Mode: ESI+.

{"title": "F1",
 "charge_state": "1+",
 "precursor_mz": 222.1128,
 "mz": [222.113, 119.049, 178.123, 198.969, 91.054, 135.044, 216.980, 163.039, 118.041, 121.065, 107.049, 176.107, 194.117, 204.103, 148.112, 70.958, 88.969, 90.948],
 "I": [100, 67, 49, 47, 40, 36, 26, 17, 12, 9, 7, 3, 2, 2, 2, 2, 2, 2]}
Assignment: The ion is C12H16NO3+. (p = 0.97). Elutes at 0.5 min.
Peaks:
- 91.054 C7H7+
- 107.049 C7H7O+
- 118.041 C8H6O+•
- 119.049 C8H7O+
- 121.065 C8H9O+
- 135.044 C8H7O2+ loss of C4H9NO
- 163.039 C9H7O3+ loss of C3H9N
- 176.107 C11H14NO+ loss of CH2O2
- 178.123 C11H16NO+ loss of CO2
- 222.113 precursor

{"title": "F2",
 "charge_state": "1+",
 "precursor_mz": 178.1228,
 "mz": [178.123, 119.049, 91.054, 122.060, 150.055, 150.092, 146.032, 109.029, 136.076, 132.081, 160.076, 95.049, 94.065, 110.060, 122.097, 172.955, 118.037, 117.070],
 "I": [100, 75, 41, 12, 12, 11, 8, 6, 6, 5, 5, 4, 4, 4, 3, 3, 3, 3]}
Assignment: The ion is C11H16NO+. (p = 1.00). Elutes at 0.6 min.
Peaks:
- 91.054 C7H7+ loss of C4H9NO
- 94.065 C6H8N+ loss of C5H8O
- 95.049 C6H7O+ loss of C5H9N
- 110.060 C6H8NO+ loss of C5H8
- 119.049 C8H7O+ loss of C3H9N
- 122.060 C7H8NO+ loss of C4H8
- 122.097 C8H12N+ loss of C3H4O
- 132.081 C9H10N+ loss of C2H6O
- 136.076 C8H10NO+ loss of C3H6
- 150.092 C9H12NO+ loss of C2H4
- 178.123 precursor

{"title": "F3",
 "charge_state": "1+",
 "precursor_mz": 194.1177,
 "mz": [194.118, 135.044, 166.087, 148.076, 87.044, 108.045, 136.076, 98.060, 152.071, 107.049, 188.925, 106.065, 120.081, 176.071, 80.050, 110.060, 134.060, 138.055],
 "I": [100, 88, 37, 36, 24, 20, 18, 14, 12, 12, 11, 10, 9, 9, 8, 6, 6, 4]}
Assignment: Likely formula C11H15NO2 ([M+H]+, ion C11H16NO2+). (p = 0.85). Elutes at 0.6 min.
Peaks:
- 80.050 C5H6N+
- 87.044 C4H7O2+
- 98.060 C5H8NO+ loss of C6H8O
- 106.065 C7H8N+ loss of C4H8O2
- 107.049 C7H7O+ loss of C4H9NO
- 108.045 C6H6NO+ loss of C5H10O
- 110.060 C6H8NO+ loss of C5H8O
- 120.081 C8H10N+ loss of C3H6O2
- 134.060 C8H8NO+ loss of C3H8O
- 135.044 C8H7O2+ loss of C3H9N
- 136.076 C8H10NO+ loss of C3H6O
- 138.055 C7H8NO2+ loss of C4H8
- 148.076 C9H10NO+ loss of C2H6O
- 152.071 C8H10NO2+ loss of C3H6
- 166.087 C9H12NO2+ loss of C2H4
- 194.118 precursor
Candidates, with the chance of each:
- isoproterenol, CC(C)NCC(O)c1ccc(O)c(O)c1 as [M+H-H2O]+ (5%)
- 2-phenyl-2-(propylamino)acetic acid, CCCNC(C(=O)O)c1ccccc1 as [M+H]+ (5%)
- 2-phenyl-2-(propan-2-ylamino)acetic acid, CC(C)NC(C(=O)O)c1ccccc1 as [M+H]+ (3%)
- other (87%)

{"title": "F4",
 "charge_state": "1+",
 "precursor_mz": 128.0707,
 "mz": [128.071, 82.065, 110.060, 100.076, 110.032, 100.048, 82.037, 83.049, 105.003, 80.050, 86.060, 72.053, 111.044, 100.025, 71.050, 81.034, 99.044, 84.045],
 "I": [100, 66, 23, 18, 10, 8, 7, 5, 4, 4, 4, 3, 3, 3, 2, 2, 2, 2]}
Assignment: The ion is C6H10NO2+. (p = 1.00). Elutes at 0.6 min.
Peaks:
- 80.050 C5H6N+ loss of CH4O2
- 82.065 C5H8N+ loss of CH2O2
- 83.049 C5H7O+ loss of CH3NO
- 86.060 C4H8NO+ loss of C2H2O
- 100.076 C5H10NO+ loss of CO
- 110.060 C6H8NO+ loss of H2O
- 111.044 C6H7O2+ loss of NH3
- 128.071 precursor

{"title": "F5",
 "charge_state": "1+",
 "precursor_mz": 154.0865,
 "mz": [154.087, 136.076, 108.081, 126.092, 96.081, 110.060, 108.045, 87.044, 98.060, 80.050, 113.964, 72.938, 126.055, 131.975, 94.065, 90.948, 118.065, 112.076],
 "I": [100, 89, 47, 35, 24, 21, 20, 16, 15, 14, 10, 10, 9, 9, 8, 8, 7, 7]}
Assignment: The ion is C8H12NO2+. (p = 1.00). Elutes at 0.6 min.
Peaks:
- 80.050 C5H6N+ loss of C3H6O2
- 87.044 C4H7O2+ loss of C4H5N
- 94.065 C6H8N+ loss of C2H4O2
- 96.081 C6H10N+ loss of C2H2O2
- 98.060 C5H8NO+ loss of C3H4O
- 108.045 C6H6NO+ loss of C2H6O
- 108.081 C7H10N+ loss of CH2O2
- 110.060 C6H8NO+ loss of C2H4O
- 112.076 C6H10NO+ loss of C2H2O
- 118.065 C8H8N+ loss of 2 H2O
- 126.055 C6H8NO2+ loss of C2H4
- 126.092 C7H12NO+ loss of CO
- 136.076 C8H10NO+ loss of H2O
- 154.087 precursor

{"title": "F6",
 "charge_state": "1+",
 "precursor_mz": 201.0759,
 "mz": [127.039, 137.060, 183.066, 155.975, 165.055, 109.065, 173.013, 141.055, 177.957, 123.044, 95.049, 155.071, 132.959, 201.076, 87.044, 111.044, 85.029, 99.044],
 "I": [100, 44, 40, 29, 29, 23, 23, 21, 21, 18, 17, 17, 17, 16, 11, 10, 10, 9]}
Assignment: The ion is C9H13O5+. (p = 0.99). Elutes at 0.6 min.
Peaks:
- 85.029 C4H5O2+
- 87.044 C4H7O2+
- 95.049 C6H7O+
- 99.044 C5H7O2+
- 109.065 C7H9O+ loss of C2H4O4
- 111.044 C6H7O2+ loss of C3H6O3
- 123.044 C7H7O2+ loss of C2H6O3
- 127.039 C6H7O3+ loss of C3H6O2
- 137.060 C8H9O2+ loss of CH2O2 + H2O
- 141.055 C7H9O3+ loss of C2H4O2
- 155.071 C8H11O3+ loss of CH2O2
- 165.055 C9H9O3+ loss of 2 H2O
- 183.066 C9H11O4+ loss of H2O
- 201.076 precursor

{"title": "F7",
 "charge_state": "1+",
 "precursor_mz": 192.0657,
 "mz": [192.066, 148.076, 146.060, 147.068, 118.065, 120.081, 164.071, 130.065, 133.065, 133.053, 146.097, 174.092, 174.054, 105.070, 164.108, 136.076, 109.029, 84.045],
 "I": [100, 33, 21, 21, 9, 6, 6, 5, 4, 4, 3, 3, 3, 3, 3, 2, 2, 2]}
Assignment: The ion is C10H10NO3+. (p = 0.99). Elutes at 0.6 min.
Peaks:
- 84.045 C4H6NO+
- 105.070 C8H9+ loss of C2HNO3
- 109.029 C6H5O2+ loss of C4H5NO
- 118.065 C8H8N+ loss of C2H2O3
- 120.081 C8H10N+ loss of C2O3
- 130.065 C9H8N+ loss of CH2O3
- 133.053 C8H7NO+•
- 133.065 C9H9O+ loss of CHNO2
- 136.076 C8H10NO+ loss of C2O2
- 146.060 C9H8NO+ loss of CH2O2
- 147.068 C9H9NO+•
- 148.076 C9H10NO+ loss of CO2
- 164.071 C9H10NO2+ loss of CO
- 192.066 precursor

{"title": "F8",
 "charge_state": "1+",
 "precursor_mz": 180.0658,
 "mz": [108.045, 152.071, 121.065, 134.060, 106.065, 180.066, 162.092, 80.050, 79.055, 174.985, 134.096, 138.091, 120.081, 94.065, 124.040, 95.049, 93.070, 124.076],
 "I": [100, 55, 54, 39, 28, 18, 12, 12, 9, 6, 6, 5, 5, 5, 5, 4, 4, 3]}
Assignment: The ion is C9H10NO3+. (p = 1.00). Elutes at 0.7 min.
Peaks:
- 79.055 C6H7+
- 80.050 C5H6N+
- 94.065 C6H8N+ loss of C3H2O3
- 95.049 C6H7O+ loss of C3H3NO2
- 106.065 C7H8N+ loss of C2H2O3
- 108.045 C6H6NO+ loss of C3H4O2
- 121.065 C8H9O+ loss of CHNO2
- 124.040 C6H6NO2+ loss of C3H4O
- 134.060 C8H8NO+ loss of CH2O2
- 152.071 C8H10NO2+ loss of CO
- 180.066 precursor
Candidates, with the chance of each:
- alapyridaine, CC(C(=O)[O-])[n+]1cc(O)ccc1CO as [M+H-H2O]+ (4%)
- 2-[2-formyl-5-(hydroxymethyl)pyrrol-1-yl]propanoic acid, CC(C(=O)O)n1c(C=O)ccc1CO as [M+H-H2O]+ (in silico) (4%)
- CC1C(=O)OCc2ccc(C=O)n21 as [M+H]+ (3%)
- other (89%)

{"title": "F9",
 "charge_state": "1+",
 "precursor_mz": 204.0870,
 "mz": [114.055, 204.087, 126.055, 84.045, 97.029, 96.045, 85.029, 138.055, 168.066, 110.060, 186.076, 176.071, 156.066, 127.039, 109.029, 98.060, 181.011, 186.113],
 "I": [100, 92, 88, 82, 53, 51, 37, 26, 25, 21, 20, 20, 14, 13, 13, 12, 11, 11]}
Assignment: The ion is C8H14NO5+. Class: Organooxygen compounds. (p = 1.00). Elutes at 0.7 min.
Peaks:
- 84.045 C4H6NO+
- 85.029 C4H5O2+
- 96.045 C5H6NO+
- 97.029 C5H5O2+
- 98.060 C5H8NO+
- 109.029 C6H5O2+ loss of C2H9NO3
- 110.060 C6H8NO+ loss of C2H6O4
- 114.055 C5H8NO2+ loss of C3H6O3
- 126.055 C6H8NO2+ loss of C2H6O3
- 127.039 C6H7O3+ loss of C2H7NO2
- 138.055 C7H8NO2+ loss of CH6O3
- 156.066 C7H10NO3+ loss of CH4O2
- 168.066 C8H10NO3+ loss of 2 H2O
- 186.076 C8H12NO4+ loss of H2O
- 204.087 precursor

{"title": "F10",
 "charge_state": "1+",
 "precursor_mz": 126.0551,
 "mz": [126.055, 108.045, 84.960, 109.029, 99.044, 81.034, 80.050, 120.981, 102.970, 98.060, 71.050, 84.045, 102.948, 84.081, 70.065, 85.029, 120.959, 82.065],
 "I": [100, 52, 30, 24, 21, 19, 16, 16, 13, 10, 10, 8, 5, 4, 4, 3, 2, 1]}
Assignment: The ion is C6H8NO2+. (p = 0.93). Elutes at 0.7 min.
Peaks:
- 70.065 C4H8N+ loss of C2O2
- 71.050 C4H7O+ loss of C2HNO
- 80.050 C5H6N+ loss of CH2O2
- 81.034 C5H5O+ loss of CH3NO
- 84.045 C4H6NO+ loss of C2H2O
- 85.029 C4H5O2+ loss of C2H3N
- 98.060 C5H8NO+ loss of CO
- 99.044 C5H7O2+ loss of HCN
- 108.045 C6H6NO+ loss of H2O
- 109.029 C6H5O2+ loss of NH3
- 126.055 precursor
Candidates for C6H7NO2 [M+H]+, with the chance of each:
- 4-Aminocatechol, Nc1ccc(O)c(O)c1 (9%)
- aminohydroquinone, Nc1cc(O)ccc1O (5%)
- other (86%)

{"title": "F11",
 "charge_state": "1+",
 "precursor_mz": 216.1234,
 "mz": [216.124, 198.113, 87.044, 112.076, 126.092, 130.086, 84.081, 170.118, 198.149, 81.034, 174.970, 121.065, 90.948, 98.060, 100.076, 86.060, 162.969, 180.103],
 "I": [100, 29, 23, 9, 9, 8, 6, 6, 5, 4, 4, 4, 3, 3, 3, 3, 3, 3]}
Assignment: Likely formula C10H17NO4 ([M+H]+, ion C10H18NO4+). (p = 0.84). Elutes at 0.7 min.
Peaks:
- 81.034 C5H5O+
- 84.081 C5H10N+
- 86.060 C4H8NO+
- 87.044 C4H7O2+
- 98.060 C5H8NO+
- 100.076 C5H10NO+
- 112.076 C6H10NO+
- 121.065 C8H9O+ loss of C2H9NO3
- 126.092 C7H12NO+ loss of C3H6O3
- 130.086 C6H12NO2+ loss of C4H6O2
- 170.118 C9H16NO2+ loss of CH2O2
- 180.103 C10H14NO2+ loss of 2 H2O
- 198.113 C10H16NO3+ loss of H2O
- 216.124 precursor

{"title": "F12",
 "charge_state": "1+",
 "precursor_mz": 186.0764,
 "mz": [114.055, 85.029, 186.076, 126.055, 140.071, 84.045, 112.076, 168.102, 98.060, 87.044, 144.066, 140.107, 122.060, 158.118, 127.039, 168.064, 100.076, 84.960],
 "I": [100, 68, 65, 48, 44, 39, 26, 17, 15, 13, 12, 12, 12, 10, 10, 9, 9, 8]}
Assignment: The ion is C8H12NO4+. (p = 1.00). Elutes at 0.7 min.
Peaks:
- 84.045 C4H6NO+
- 85.029 C4H5O2+
- 87.044 C4H7O2+ loss of C4H5NO2
- 98.060 C5H8NO+ loss of C3H4O3
- 100.076 C5H10NO+ loss of C3H2O3
- 112.076 C6H10NO+ loss of C2H2O3
- 114.055 C5H8NO2+ loss of C3H4O2
- 122.060 C7H8NO+ loss of CH2O2 + H2O
- 126.055 C6H8NO2+ loss of C2H4O2
- 127.039 C6H7O3+ loss of C2H5NO
- 140.071 C7H10NO2+ loss of CH2O2
- 144.066 C6H10NO3+ loss of C2H2O
- 186.076 precursor

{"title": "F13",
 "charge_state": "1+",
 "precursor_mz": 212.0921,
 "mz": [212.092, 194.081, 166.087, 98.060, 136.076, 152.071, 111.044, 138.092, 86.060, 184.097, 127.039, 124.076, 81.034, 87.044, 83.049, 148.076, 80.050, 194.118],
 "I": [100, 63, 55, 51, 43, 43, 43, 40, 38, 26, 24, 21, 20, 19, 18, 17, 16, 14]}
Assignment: The ion is C10H14NO4+. (p = 0.99). Elutes at 0.7 min.
Peaks:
- 80.050 C5H6N+
- 81.034 C5H5O+
- 83.049 C5H7O+
- 86.060 C4H8NO+
- 87.044 C4H7O2+
- 98.060 C5H8NO+
- 111.044 C6H7O2+
- 124.076 C7H10NO+ loss of C3H4O3
- 127.039 C6H7O3+ loss of C4H7NO
- 136.076 C8H10NO+ loss of C2H4O3
- 138.092 C8H12NO+ loss of C2H2O3
- 148.076 C9H10NO+ loss of CH2O2 + H2O
- 152.071 C8H10NO2+ loss of C2H4O2
- 166.087 C9H12NO2+ loss of CH2O2
- 184.097 C9H14NO3+ loss of CO
- 194.081 C10H12NO3+ loss of H2O
- 212.092 precursor

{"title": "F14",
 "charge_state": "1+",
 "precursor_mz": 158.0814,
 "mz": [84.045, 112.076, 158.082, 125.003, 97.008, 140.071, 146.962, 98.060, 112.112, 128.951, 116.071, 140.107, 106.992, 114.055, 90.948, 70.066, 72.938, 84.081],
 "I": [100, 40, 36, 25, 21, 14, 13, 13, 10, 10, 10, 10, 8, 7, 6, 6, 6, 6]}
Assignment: The ion is C7H12NO3+. (p = 0.99). Elutes at 0.7 min.
Peaks:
- 70.066 C4H8N+ loss of C3H4O3
- 84.045 C4H6NO+ loss of C3H6O2
- 84.081 C5H10N+ loss of C2H2O3
- 98.060 C5H8NO+ loss of C2H4O2
- 112.076 C6H10NO+ loss of CH2O2
- 114.055 C5H8NO2+ loss of C2H4O
- 116.071 C5H10NO2+ loss of C2H2O
- 140.071 C7H10NO2+ loss of H2O
- 158.082 precursor

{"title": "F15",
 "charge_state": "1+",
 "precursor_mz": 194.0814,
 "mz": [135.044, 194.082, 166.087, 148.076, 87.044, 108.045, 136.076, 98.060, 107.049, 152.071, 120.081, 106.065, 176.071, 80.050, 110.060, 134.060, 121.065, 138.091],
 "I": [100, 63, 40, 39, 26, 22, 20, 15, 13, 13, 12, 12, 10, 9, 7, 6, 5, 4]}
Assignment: The ion is C10H12NO3+. (p = 0.99). Elutes at 0.8 min.
Peaks:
- 80.050 C5H6N+
- 87.044 C4H7O2+
- 98.060 C5H8NO+ loss of C5H4O2
- 106.065 C7H8N+ loss of C3H4O3
- 107.049 C7H7O+ loss of C3H5NO2
- 108.045 C6H6NO+ loss of C4H6O2
- 110.060 C6H8NO+ loss of C4H4O2
- 120.081 C8H10N+ loss of C2H2O3
- 121.065 C8H9O+ loss of C2H3NO2
- 134.060 C8H8NO+ loss of C2H4O2
- 135.044 C8H7O2+ loss of C2H5NO
- 136.076 C8H10NO+ loss of C2H2O2
- 138.091 C8H12NO+ loss of C2O2
- 148.076 C9H10NO+ loss of CH2O2
- 152.071 C8H10NO2+ loss of C2H2O
- 166.087 C9H12NO2+ loss of CO
- 176.071 C10H10NO2+ loss of H2O
- 194.082 precursor

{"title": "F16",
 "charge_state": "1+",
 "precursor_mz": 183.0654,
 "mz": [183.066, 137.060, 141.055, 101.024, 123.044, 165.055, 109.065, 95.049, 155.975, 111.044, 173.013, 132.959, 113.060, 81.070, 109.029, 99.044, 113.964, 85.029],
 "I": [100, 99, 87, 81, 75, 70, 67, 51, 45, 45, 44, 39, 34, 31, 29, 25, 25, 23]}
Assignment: The ion is C9H11O4+. (p = 0.99). Elutes at 0.8 min.
Peaks:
- 81.070 C6H9+
- 85.029 C4H5O2+ loss of C5H6O2
- 95.049 C6H7O+ loss of C3H4O3
- 99.044 C5H7O2+ loss of C4H4O2
- 101.024 C4H5O3+ loss of C5H6O
- 109.029 C6H5O2+ loss of C3H6O2
- 109.065 C7H9O+ loss of C2H2O3
- 111.044 C6H7O2+ loss of C3H4O2
- 113.060 C6H9O2+ loss of C3H2O2
- 123.044 C7H7O2+ loss of C2H4O2
- 137.060 C8H9O2+ loss of CH2O2
- 141.055 C7H9O3+ loss of C2H2O
- 165.055 C9H9O3+ loss of H2O
- 183.066 precursor

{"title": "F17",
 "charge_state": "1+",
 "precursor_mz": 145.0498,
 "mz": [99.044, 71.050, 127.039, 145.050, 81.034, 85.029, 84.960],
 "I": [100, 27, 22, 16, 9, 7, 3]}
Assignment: The ion is C6H9O4+. (p = 1.00). Elutes at 0.8 min.
Peaks:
- 71.050 C4H7O+ loss of C2H2O3
- 81.034 C5H5O+ loss of CH2O2 + H2O
- 85.029 C4H5O2+ loss of C2H4O2
- 99.044 C5H7O2+ loss of CH2O2
- 127.039 C6H7O3+ loss of H2O
- 145.050 precursor

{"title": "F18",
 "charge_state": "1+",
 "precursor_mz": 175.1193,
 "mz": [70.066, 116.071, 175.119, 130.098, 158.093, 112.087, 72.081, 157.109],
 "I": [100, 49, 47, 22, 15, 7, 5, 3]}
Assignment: The ion is C6H15N4O2+. Class: Carboxylic acids and derivatives. (p = 1.00). Elutes at 0.9 min.
Peaks:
- 70.066 C4H8N+
- 72.081 C4H10N+
- 112.087 C5H10N3+ loss of CH5NO2
- 116.071 C5H10NO2+ loss of CH5N3
- 130.098 C5H12N3O+ loss of CH3NO
- 158.093 C6H12N3O2+ loss of NH3
- 175.119 precursor

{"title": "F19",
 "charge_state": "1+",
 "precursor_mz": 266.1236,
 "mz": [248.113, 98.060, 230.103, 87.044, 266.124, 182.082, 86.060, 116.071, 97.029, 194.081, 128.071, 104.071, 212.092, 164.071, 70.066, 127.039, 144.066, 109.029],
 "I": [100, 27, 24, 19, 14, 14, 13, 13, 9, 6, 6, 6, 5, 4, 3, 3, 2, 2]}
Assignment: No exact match. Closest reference: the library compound, O=CC(NCC(O)CO)C(O)C(O)C(O)CO ([M+H]+ 254.1234), shifted by +12.0000 (+C). Formula C10H19NO7, [M+H]+. The formula is firmer than the structure. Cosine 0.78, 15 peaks. Elutes at 1.0 min.
Peaks:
- 86.060 C4H8NO+
- 97.029 C5H5O2+
- 98.060 C5H8NO+
- 104.071 C4H10NO2+
- 109.029 C6H5O2+
- 116.071 C5H10NO2+
- 127.039 C6H7O3+
- 128.071 C6H10NO2+
- 144.066 C6H10NO3+
- 164.071 C9H10NO2+
- 182.082 C9H12NO3+ loss of CH8O4
- 194.081 C10H12NO3+ loss of H8O4
- 212.092 C10H14NO4+ loss of 3 H2O
- 230.103 C10H16NO5+ loss of 2 H2O
- 248.113 C10H18NO6+ loss of H2O
- 266.124 precursor

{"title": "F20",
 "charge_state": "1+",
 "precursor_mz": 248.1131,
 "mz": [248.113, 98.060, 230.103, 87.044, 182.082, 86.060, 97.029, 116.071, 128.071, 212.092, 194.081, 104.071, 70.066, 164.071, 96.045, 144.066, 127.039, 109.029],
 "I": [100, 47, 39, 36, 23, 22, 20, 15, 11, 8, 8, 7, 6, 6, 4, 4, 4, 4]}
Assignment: The ion is C10H18NO6+. Class: Carboxylic acids and derivatives. (p = 1.00) Co-elutes with F19, which gives this ion as a fragment: possibly formed in the source. Elutes at 1.0 min.
Peaks:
- 70.066 C4H8N+
- 86.060 C4H8NO+
- 87.044 C4H7O2+
- 96.045 C5H6NO+
- 97.029 C5H5O2+
- 98.060 C5H8NO+
- 104.071 C4H10NO2+
- 109.029 C6H5O2+
- 116.071 C5H10NO2+
- 127.039 C6H7O3+
- 128.071 C6H10NO2+
- 144.066 C6H10NO3+
- 164.071 C9H10NO2+ loss of CH8O4
- 182.082 C9H12NO3+ loss of CH6O3
- 194.081 C10H12NO3+ loss of 3 H2O
- 212.092 C10H14NO4+ loss of 2 H2O
- 230.103 C10H16NO5+ loss of H2O
- 248.113 precursor

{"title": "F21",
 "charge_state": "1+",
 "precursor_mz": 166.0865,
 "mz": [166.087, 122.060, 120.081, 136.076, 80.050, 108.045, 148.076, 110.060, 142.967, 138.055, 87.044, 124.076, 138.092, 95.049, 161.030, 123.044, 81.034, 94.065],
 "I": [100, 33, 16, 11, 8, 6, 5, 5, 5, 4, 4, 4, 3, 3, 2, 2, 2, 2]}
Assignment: The ion is C9H12NO2+. (p = 0.99). Elutes at 1.1 min.
Peaks:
- 80.050 C5H6N+ loss of C4H6O2
- 81.034 C5H5O+ loss of C4H7NO
- 87.044 C4H7O2+ loss of C5H5N
- 94.065 C6H8N+ loss of C3H4O2
- 95.049 C6H7O+ loss of C3H5NO
- 108.045 C6H6NO+ loss of C3H6O
- 110.060 C6H8NO+ loss of C3H4O
- 120.081 C8H10N+ loss of CH2O2
- 122.060 C7H8NO+ loss of C2H4O
- 123.044 C7H7O2+ loss of C2H5N
- 124.076 C7H10NO+ loss of C2H2O
- 136.076 C8H10NO+ loss of CH2O
- 138.055 C7H8NO2+ loss of C2H4
- 138.092 C8H12NO+ loss of CO
- 148.076 C9H10NO+ loss of H2O
- 166.087 precursor

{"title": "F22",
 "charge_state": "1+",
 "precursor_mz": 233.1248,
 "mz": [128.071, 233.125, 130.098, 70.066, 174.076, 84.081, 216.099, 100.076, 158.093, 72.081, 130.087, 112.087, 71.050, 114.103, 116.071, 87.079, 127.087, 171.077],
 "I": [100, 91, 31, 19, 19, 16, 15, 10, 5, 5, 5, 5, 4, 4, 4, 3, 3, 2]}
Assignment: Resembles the [M+H]+ spectrum of Octopine (CC(NC(CCCN=C(N)N)C(=O)O)C(=O)O, m/z 247.1401); the precursor differs by -CH2. Likely C8H16N4O4, observed as [M+H]+. Suggests one CH2 fewer (demethylated form or lower homolog). The link is tentative. Elutes at 1.1 min.
Peaks:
- 70.066 C4H8N+
- 72.081 C4H10N+
- 84.081 C5H10N+
- 100.076 C5H10NO+
- 112.087 C5H10N3+
- 114.103 C5H12N3+
- 116.071 C5H10NO2+
- 127.087 C6H11N2O+
- 128.071 C6H10NO2+
- 130.087 C6H12NO2+
- 130.098 C5H12N3O+
- 158.093 C6H12N3O2+ loss of C2H5NO2
- 171.077 C7H11N2O3+ loss of CH6N2O
- 174.076 C7H12NO4+ loss of CH5N3
- 216.099 C8H14N3O4+ loss of NH3
- 233.125 precursor

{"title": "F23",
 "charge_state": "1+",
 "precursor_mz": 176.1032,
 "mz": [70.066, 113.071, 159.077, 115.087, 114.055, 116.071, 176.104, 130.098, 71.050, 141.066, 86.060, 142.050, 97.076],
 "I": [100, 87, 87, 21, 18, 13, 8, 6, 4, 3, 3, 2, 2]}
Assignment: Level 2: Citrulline | C6H13N3O3 | [M+H]+ | NC(=O)NCCCC(N)C(=O)O. Belongs to Organic acids and derivatives > Carboxylic acids and derivatives. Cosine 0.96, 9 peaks. Elutes at 1.1 min.
Peaks:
- 70.066 C4H8N+
- 86.060 C4H8NO+ loss of C2H6N2O2
- 97.076 C5H9N2+ loss of CH5NO3
- 113.071 C5H9N2O+ loss of CH5NO2
- 114.055 C5H8NO2+ loss of CH6N2O
- 115.087 C5H11N2O+ loss of CH3NO2
- 116.071 C5H10NO2+ loss of CH4N2O
- 130.098 C5H12N3O+ loss of CH2O2
- 141.066 C6H9N2O2+ loss of H2O + NH3
- 159.077 C6H11N2O3+ loss of NH3
- 176.104 precursor

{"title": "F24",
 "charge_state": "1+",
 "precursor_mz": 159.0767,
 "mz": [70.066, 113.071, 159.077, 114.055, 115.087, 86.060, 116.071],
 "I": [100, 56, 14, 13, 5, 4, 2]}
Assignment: The ion is C6H11N2O3+. Class: Carboxylic acids and derivatives. (p = 1.00). Elutes at 1.1 min.
Peaks:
- 70.066 C4H8N+ loss of C2H3NO3
- 86.060 C4H8NO+ loss of C2H3NO2
- 113.071 C5H9N2O+ loss of CH2O2
- 114.055 C5H8NO2+ loss of CH3NO
- 115.087 C5H11N2O+ loss of CO2
- 159.077 precursor

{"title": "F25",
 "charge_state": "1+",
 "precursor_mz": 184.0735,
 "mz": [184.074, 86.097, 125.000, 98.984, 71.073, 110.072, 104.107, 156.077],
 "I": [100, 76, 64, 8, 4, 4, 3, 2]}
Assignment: C5H15NO4P, seen as [M]+. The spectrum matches Phosphocholine, C[N+](C)(C)CCOP(=O)(O)O (MSI level 2). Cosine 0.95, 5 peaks. Elutes at 1.1 min.
Peaks:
- 86.097 C5H12N+ loss of H3PO4
- 98.984 H4O4P+ loss of C5H11N
- 104.107 C5H14NO+ choline
- 125.000 C2H6O4P+ loss of C3H9N
- 184.074 precursor

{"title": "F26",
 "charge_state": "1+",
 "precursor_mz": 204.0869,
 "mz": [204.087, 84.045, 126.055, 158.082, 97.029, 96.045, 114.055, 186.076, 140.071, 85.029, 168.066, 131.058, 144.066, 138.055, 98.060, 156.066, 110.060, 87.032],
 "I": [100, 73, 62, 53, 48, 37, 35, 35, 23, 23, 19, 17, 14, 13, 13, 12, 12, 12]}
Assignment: Level 3: related to the [M+H-H2O]+ ion of Glucosamine, NC1C(O)OC(CO)C(O)C1O, with +C2H2O (+42.0106 Da). That gives C8H14NO5+. Treat the relationship as a lead only. Elutes at 1.1 min.
Peaks:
- 84.045 C4H6NO+
- 85.029 C4H5O2+
- 96.045 C5H6NO+
- 97.029 C5H5O2+
- 98.060 C5H8NO+
- 110.060 C6H8NO+ loss of C2H6O4
- 114.055 C5H8NO2+ loss of C3H6O3
- 126.055 C6H8NO2+ loss of C2H6O3
- 138.055 C7H8NO2+ loss of CH6O3
- 140.071 C7H10NO2+ loss of CH2O2 + H2O
- 144.066 C6H10NO3+ loss of C2H4O2
- 156.066 C7H10NO3+ loss of CH4O2
- 158.082 C7H12NO3+ loss of CH2O2
- 168.066 C8H10NO3+ loss of 2 H2O
- 186.076 C8H12NO4+ loss of H2O
- 204.087 precursor

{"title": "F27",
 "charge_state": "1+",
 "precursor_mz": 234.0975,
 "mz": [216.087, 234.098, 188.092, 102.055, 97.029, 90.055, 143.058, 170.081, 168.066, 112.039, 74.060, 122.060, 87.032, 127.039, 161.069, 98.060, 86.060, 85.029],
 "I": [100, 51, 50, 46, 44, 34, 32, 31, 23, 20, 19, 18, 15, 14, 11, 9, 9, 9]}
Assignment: The ion is C9H16NO6+. Class: Carboxylic acids and derivatives. (p = 1.00). Elutes at 1.1 min.
Peaks:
- 74.060 C3H8NO+
- 85.029 C4H5O2+
- 86.060 C4H8NO+
- 90.055 C3H8NO2+
- 97.029 C5H5O2+
- 98.060 C5H8NO+
- 102.055 C4H8NO2+
- 112.039 C5H6NO2+
- 122.060 C7H8NO+
- 127.039 C6H7O3+
- 168.066 C8H10NO3+ loss of CH6O3
- 170.081 C8H12NO3+ loss of CH2O2 + H2O
- 188.092 C8H14NO4+ loss of CH2O2
- 216.087 C9H14NO5+ loss of H2O
- 234.098 precursor

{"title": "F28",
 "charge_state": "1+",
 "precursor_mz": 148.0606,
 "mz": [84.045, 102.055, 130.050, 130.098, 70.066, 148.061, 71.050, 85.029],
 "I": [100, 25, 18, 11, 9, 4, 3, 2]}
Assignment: [M+H]+ of C5H9NO4: glutamic acid, NC(CCC(=O)O)C(=O)O. Class: Carboxylic acids and derivatives. (p = 0.92). Elutes at 1.1 min.
Peaks:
- 70.066 C4H8N+ loss of CH2O4
- 84.045 C4H6NO+ loss of CH2O2 + H2O
- 102.055 C4H8NO2+ loss of CH2O2
- 130.050 C5H8NO3+ loss of H2O
- 148.061 precursor
Candidates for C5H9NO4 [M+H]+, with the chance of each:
- glutamic acid, NC(CCC(=O)O)C(=O)O (92%)
- other (8%)

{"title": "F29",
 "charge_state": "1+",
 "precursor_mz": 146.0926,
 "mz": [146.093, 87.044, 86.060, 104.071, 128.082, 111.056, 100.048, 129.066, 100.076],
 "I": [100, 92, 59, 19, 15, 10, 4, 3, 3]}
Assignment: [M+H]+ of 4-guanidinobutanoic acid (C5H11N3O2); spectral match. N=C(N)NCCCC(=O)O. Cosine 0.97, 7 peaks. Elutes at 1.2 min.
Peaks:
- 86.060 C4H8NO+ loss of CH4N2O
- 87.044 C4H7O2+ loss of CH5N3
- 104.071 C4H10NO2+ loss of CH2N2
- 111.056 C5H7N2O+ loss of H2O + NH3
- 128.082 C5H10N3O+ loss of H2O
- 129.066 C5H9N2O2+ loss of NH3
- 146.093 precursor

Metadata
Organism: Solanum lycopersicum
Acquired on: Q Exactive
Preparation in this study: Extraction with methanol-water (1:1), amitriptyline internal standard, Scherzo column, Q Exactive, positive electrospray ionization.
Method: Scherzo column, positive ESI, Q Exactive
Extract: methanol-water (1:1)
Material: Core
Title: Tomato Endophyte Positive Mode
Repository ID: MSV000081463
